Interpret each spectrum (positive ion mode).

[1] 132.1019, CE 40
69.070;73 C5H9+ (loss of CH5NO2) / 86.096;999 C5H12N+ (loss of CH2O2)
Call: Ion formula C6H14NO2+; adduct and structure open. tR 0.3 min.
Structure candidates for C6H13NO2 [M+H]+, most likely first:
- Isoleucine, CCC(C)C(N)C(=O)O (14%)
- Leucine, CC(C)CC(N)C(=O)O (8%)
- not listed (78%)

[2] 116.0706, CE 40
58.065;37 / 70.065;999 C4H8N+ pyrrolinium (proline/pyrrolidine immonium) / 72.081;426 C4H10N+ (loss of CO2) / 73.084;35 /
116.071;291 C5H10NO2+ precursor
Call: C5H9NO2, seen as [M+H]+; assigned to Proline, O=C(O)C1CCCN1. Class: Carboxylic acids and derivatives. tR 0.3 min.
Structure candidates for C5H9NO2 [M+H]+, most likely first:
- Proline, O=C(O)C1CCCN1 (96%)
- not listed (4%)

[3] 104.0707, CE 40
56.050;120 C3H6N+ (loss of CH4O2) / 58.066;999 C3H8N+ (loss of CH2O2) / 63.035;97 / 86.060;136 C4H8NO+ (loss of H2O) /
87.044;264 C4H7O2+ (loss of NH3) / 104.071;213 C4H10NO2+ precursor
Call: Likely formula C4H9NO2 ([M+H]+, ion C4H10NO2+). tR 0.3 min.

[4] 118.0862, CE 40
55.055;118 C4H7+ (loss of CH5NO2) / 72.081;999 C4H10N+ (loss of CH2O2) / 118.086;42 C5H12NO2+ precursor
Call: Ion formula C5H12NO2+; adduct and structure open. tR 0.5 min.

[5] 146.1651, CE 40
58.065;74 C3H8N+ (loss of C4H12N2) / 72.081;999 C4H10N+ (piece *CCCCN) / 75.092;56 C3H11N2+ (loss of C4H9N) / 84.081;40 /
104.992;38 / 112.112;291 / 121.967;31 / 123.965;58 /
129.139;116 C7H17N2+ (loss of NH3) / 146.165;57 C7H20N3+ precursor
Call: Neutral formula C7H19N3 ([M+H]+); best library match spermidine, SMILES NCCCCNCCCN. Compound class: Organonitrogen compounds. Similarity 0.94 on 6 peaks. tR 0.5 min.

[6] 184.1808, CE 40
58.065;24 / 70.065;112 C4H8N+ / 72.081;951 C4H10N+ / 84.081;21 /
96.081;175 C6H10N+ (loss of C4H12N2) / 98.097;42 C6H12N+ (loss of C4H10N2) / 113.107;999 C6H13N2+ (loss of C4H9N) / 139.123;61 C8H15N2+ (loss of C2H7N) /
141.138;30
Call: Ion formula C10H22N3+; adduct and structure open. tR 0.6 min.

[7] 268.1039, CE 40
59.061;60 C2H7N2+ / 59.074;58 / 86.962;61 / 99.098;60 /
136.062;999 C5H6N5+ / 222.016;94
Call: Ion formula C10H14N5O4+; adduct and structure open. tR 0.6 min.
Structure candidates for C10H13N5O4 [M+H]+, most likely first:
- Adenosine, Nc1ncnc2c1ncn2C1OC(CO)C(O)C1O (35%)
- 2-(hydroxymethyl)-5-(2-imino-1H-purin-9-yl)oxolane-3,4-diol, N=c1nc2c(c[nH]1)ncn2C1OC(CO)C(O)C1O (5%)
- not listed (60%)

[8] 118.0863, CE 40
55.055;85 C4H7+ (loss of CH5NO2) / 72.081;999 C4H10N+ (loss of CH2O2) / 118.086;43 C5H12NO2+ precursor
Call: Ion formula C5H12NO2+; adduct and structure open. Class: Carboxylic acids and derivatives. tR 0.7 min.

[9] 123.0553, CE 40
68.011;12 / 80.050;131 C5H6N+ (loss of HNCO) / 89.869;11 / 96.044;40 C5H6NO+ (loss of HCN) /
105.074;32 / 106.029;13 C6H4NO+ (loss of NH3) / 123.055;999 C6H7N2O+ precursor
Call: C6H6N2O, seen as [M+H]+; assigned to Nicotinamide, NC(=O)c1cccnc1. Class: Pyridines and derivatives. tR 0.7 min.
Structure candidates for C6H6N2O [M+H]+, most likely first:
- Nicotinamide, NC(=O)c1cccnc1 (90%)
- not listed (10%)

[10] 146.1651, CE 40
58.065;64 C3H8N+ (loss of C4H12N2) / 72.081;999 C4H10N+ (piece *CCCCN) / 75.092;67 C3H11N2+ (loss of C4H9N) / 84.081;62 /
104.992;37 / 112.112;249 / 121.966;39 / 122.970;26 /
123.964;47 / 129.139;115 C7H17N2+ (loss of NH3) / 146.166;68 C7H20N3+ precursor
Call: [M+H]+, C7H19N3, NCCCCNCCCN, spermidine [level 2]. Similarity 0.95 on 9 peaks. tR 0.9 min.

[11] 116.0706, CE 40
58.065;47 C3H8N+ (loss of C2H2O2) / 70.065;999 C4H8N+ (loss of CH2O2) / 72.081;75 C4H10N+ (loss of CO2) / 116.071;314 C5H10NO2+ precursor
Call: Ion formula C5H10NO2+; adduct and structure open. Class: Carboxylic acids and derivatives. tR 0.9 min.
Structure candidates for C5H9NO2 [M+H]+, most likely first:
- Proline, O=C(O)C1CCCN1 (36%)
- Allylglycine, C=CCC(N)C(=O)O (3%)
- not listed (61%)

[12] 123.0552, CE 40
53.894;9 / 80.049;98 C5H6N+ (loss of HNCO) / 88.023;18 / 96.044;27 C5H6NO+ (loss of HCN) /
98.931;9 / 123.055;999 C6H7N2O+ precursor
Call: Likely formula C6H6N2O ([M+H]+, ion C6H7N2O+). tR 0.9 min.
Structure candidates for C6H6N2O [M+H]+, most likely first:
- Nicotinamide, NC(=O)c1cccnc1 (30%)
- Isonicotinamide, NC(=O)c1ccncc1 (30%)
- not listed (40%)

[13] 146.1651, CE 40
58.065;55 C3H8N+ (loss of C4H12N2) / 72.081;999 C4H10N+ (piece *CCCCN) / 75.092;56 C3H11N2+ (loss of C4H9N) / 84.081;45 /
104.992;32 / 112.112;261 / 121.966;32 / 123.964;59 /
129.139;100 C7H17N2+ (loss of NH3) / 146.165;55 C7H20N3+ precursor
Call: Neutral formula C7H19N3 ([M+H]+); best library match spermidine, SMILES NCCCCNCCCN. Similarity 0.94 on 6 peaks. tR 1.1 min.

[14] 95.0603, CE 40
50.937;32 / 54.034;999 C3H4N+ (loss of C2H3N) / 54.893;38 / 95.060;199 C5H7N2+ precursor
Call: Ion formula C5H7N2+; adduct and structure open. tR 1.2 min.

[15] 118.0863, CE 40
55.055;107 C4H7+ (loss of CH5NO2) / 72.081;999 C4H10N+ (loss of CH2O2) / 118.086;43 C5H12NO2+ precursor
Call: Ion formula C5H12NO2+; adduct and structure open. Class: Carboxylic acids and derivatives. tR 1.3 min.

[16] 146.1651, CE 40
58.065;62 C3H8N+ (loss of C4H12N2) / 72.081;999 C4H10N+ (piece *CCCCN) / 75.092;65 C3H11N2+ (loss of C4H9N) / 84.081;39 /
112.112;289 / 121.966;34 / 122.970;27 / 123.965;71 /
129.139;117 C7H17N2+ (loss of NH3) / 146.165;71 C7H20N3+ precursor
Call: Neutral formula C7H19N3 ([M+H]+); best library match spermidine, SMILES NCCCCNCCCN. Class: Organic nitrogen compounds / Organonitrogen compounds. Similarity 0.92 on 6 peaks. tR 1.3 min.

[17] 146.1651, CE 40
58.065;52 C3H8N+ (loss of C4H12N2) / 72.081;999 C4H10N+ (piece *CCCCN) / 75.092;59 C3H11N2+ (loss of C4H9N) / 84.081;35 /
112.112;288 / 123.964;49 / 129.139;116 C7H17N2+ (loss of NH3) / 146.165;78 C7H20N3+ precursor
Call: [M+H]+ of spermidine (C7H19N3); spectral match. C(CCN)CNCCCN. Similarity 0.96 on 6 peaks. tR 1.5 min.

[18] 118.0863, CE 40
55.055;106 C4H7+ (loss of CH5NO2) / 72.081;999 C4H10N+ (loss of CH2O2) / 118.086;42 C5H12NO2+ precursor
Call: Ion formula C5H12NO2+; adduct and structure open. Class: Carboxylic acids and derivatives. tR 1.7 min.

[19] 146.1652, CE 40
58.065;51 C3H8N+ (loss of C4H12N2) / 72.081;999 C4H10N+ (piece *CCCCN) / 75.092;74 C3H11N2+ (loss of C4H9N) / 84.081;51 /
104.992;32 / 112.112;252 / 123.965;23 / 129.139;93 C7H17N2+ (loss of NH3) /
146.165;70 C7H20N3+ precursor
Call: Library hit: spermidine; C7H19N3; [M+H]+; C(CCCN)NCCCN. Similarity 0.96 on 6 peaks. tR 1.7 min.

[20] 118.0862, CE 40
55.055;92 C4H7+ (loss of CH5NO2) / 72.081;999 C4H10N+ (loss of CH2O2) / 118.086;47 C5H12NO2+ precursor
Call: Ion formula C5H12NO2+; adduct and structure open. Class: Carboxylic acids and derivatives. tR 1.9 min.

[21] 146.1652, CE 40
58.065;67 C3H8N+ (loss of C4H12N2) / 72.081;999 C4H10N+ (piece *CCCCN) / 75.092;70 C3H11N2+ (loss of C4H9N) / 84.081;37 /
104.992;39 / 112.112;239 / 121.966;31 / 122.969;23 /
123.964;41 / 129.139;112 C7H17N2+ (loss of NH3) / 146.165;78 C7H20N3+ precursor
Call: C7H19N3, seen as [M+H]+. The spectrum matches spermidine, NCCCCNCCCN (MSI level 2). Class: Organic nitrogen compounds > Organonitrogen compounds. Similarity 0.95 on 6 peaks. tR 1.9 min.

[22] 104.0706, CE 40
56.050;97 C3H6N+ (loss of CH4O2) / 58.065;999 C3H8N+ (loss of CH2O2) / 60.081;135 C3H10N+ (loss of CO2) / 83.934;101 /
86.060;319 C4H8NO+ (loss of H2O) / 87.044;268 C4H7O2+ (loss of NH3) / 104.070;214 C4H10NO2+ precursor
Call: Likely formula C4H9NO2 ([M+H]+, ion C4H10NO2+). tR 2.0 min.

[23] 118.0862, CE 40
55.055;100 C4H7+ (loss of CH5NO2) / 72.081;999 C4H10N+ (loss of CH2O2) / 118.086;30 C5H12NO2+ precursor
Call: Ion formula C5H12NO2+; adduct and structure open. Class: Carboxylic acids and derivatives. tR 2.1 min.

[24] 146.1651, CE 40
58.065;47 C3H8N+ (loss of C4H12N2) / 72.081;999 C4H10N+ (piece *CCCCN) / 75.092;42 C3H11N2+ (loss of C4H9N) / 84.081;39 /
104.993;35 / 112.112;274 / 123.965;46 / 129.139;101 C7H17N2+ (loss of NH3) /
146.165;77 C7H20N3+ precursor
Call: C7H19N3, seen as [M+H]+. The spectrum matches spermidine, NCCCCNCCCN (MSI level 2). Compound class: Organic nitrogen compounds > Organonitrogen compounds. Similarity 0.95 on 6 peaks. tR 2.1 min.

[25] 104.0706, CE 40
58.065;999 C3H8N+ (loss of CH2O2) / 60.081;171 C3H10N+ (loss of CO2) / 66.934;102 / 69.034;133 C4H5O+ (loss of H2O + NH3) /
86.060;172 C4H8NO+ (loss of H2O) / 87.044;329 C4H7O2+ (loss of NH3) / 95.107;118 / 96.870;125 /
104.071;197 C4H10NO2+ precursor
Call: Likely formula C4H9NO2 ([M+H]+, ion C4H10NO2+). tR 2.2 min.

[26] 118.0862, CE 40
55.055;83 C4H7+ (loss of CH5NO2) / 72.081;999 C4H10N+ (loss of CH2O2) / 118.086;39 C5H12NO2+ precursor
Call: Ion formula C5H12NO2+; adduct and structure open. Class: Carboxylic acids and derivatives. tR 2.3 min.

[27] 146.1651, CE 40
58.065;57 C3H8N+ (loss of C4H12N2) / 72.081;999 C4H10N+ (piece *CCCCN) / 75.092;64 C3H11N2+ (loss of C4H9N) / 84.081;42 /
104.992;46 / 112.112;309 / 123.964;26 / 129.139;132 C7H17N2+ (loss of NH3) /
146.165;79 C7H20N3+ precursor
Call: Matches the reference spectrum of spermidine. Formula C7H19N3, ion [M+H]+, structure NCCCCNCCCN. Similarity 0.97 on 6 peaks. tR 2.3 min.

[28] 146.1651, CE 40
58.065;49 C3H8N+ (loss of C4H12N2) / 72.081;999 C4H10N+ (piece *CCCCN) / 75.092;46 C3H11N2+ (loss of C4H9N) / 84.081;48 /
112.112;224 / 123.964;22 / 129.139;101 C7H17N2+ (loss of NH3) / 146.166;72 C7H20N3+ precursor
Call: [M+H]+ of spermidine (C7H19N3); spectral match. NCCCCNCCCN. (Organic nitrogen compounds > Organonitrogen compounds). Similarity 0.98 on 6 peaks. tR 2.5 min.

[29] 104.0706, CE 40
56.050;100 C3H6N+ (loss of CH4O2) / 58.065;999 C3H8N+ (loss of CH2O2) / 86.060;335 C4H8NO+ (loss of H2O) / 87.044;458 C4H7O2+ (loss of NH3) /
89.073;103 / 104.071;222 C4H10NO2+ precursor
Call: Likely formula C4H9NO2 ([M+H]+, ion C4H10NO2+). tR 2.6 min.

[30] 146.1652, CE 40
58.065;67 C3H8N+ (loss of C4H12N2) / 72.081;999 C4H10N+ (piece *CCCCN) / 75.092;62 C3H11N2+ (loss of C4H9N) / 84.081;31 /
112.112;270 / 123.964;37 / 129.139;122 C7H17N2+ (loss of NH3) / 146.166;83 C7H20N3+ precursor
Call: Putatively spermidine (C7H19N3, [M+H]+): C(CN)CCNCCCN. Belongs to Organic nitrogen compounds / Organonitrogen compounds. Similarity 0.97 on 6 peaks. tR 2.7 min.

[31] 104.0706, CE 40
52.911;68 / 56.050;155 C3H6N+ (loss of CH4O2) / 58.065;999 C3H8N+ (loss of CH2O2) / 60.081;101 C3H10N+ (loss of CO2) /
69.034;102 C4H5O+ (loss of H2O + NH3) / 86.060;147 C4H8NO+ (loss of H2O) / 87.044;136 C4H7O2+ (loss of NH3) / 104.071;171 C4H10NO2+ precursor
Call: Likely formula C4H9NO2 ([M+H]+, ion C4H10NO2+). tR 2.8 min.

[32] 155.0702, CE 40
50.043;260 / 55.055;465 C4H7+ / 73.077;316 / 81.069;297 C6H9+ (loss of C2H2O3) /
83.086;623 C6H11+ (loss of C2O3) / 127.076;999 C7H11O2+ (loss of CO)
Call: Ion formula C8H11O3+; adduct and structure open. tR 2.9 min.

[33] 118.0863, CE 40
55.055;93 C4H7+ (loss of CH5NO2) / 72.081;999 C4H10N+ (loss of CH2O2) / 118.086;25 C5H12NO2+ precursor
Call: Ion formula C5H12NO2+; adduct and structure open. Class: Carboxylic acids and derivatives. tR 2.9 min.

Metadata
Organism: Mus musculus
Instrument: Thermo Q Exactive Plus Orbitrap
Study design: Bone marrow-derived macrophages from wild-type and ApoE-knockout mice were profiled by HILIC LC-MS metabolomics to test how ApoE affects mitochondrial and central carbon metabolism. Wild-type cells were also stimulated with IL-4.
Material: bone marrow-derived macrophages
Treatment: untreated
Genotype: wild type
Title: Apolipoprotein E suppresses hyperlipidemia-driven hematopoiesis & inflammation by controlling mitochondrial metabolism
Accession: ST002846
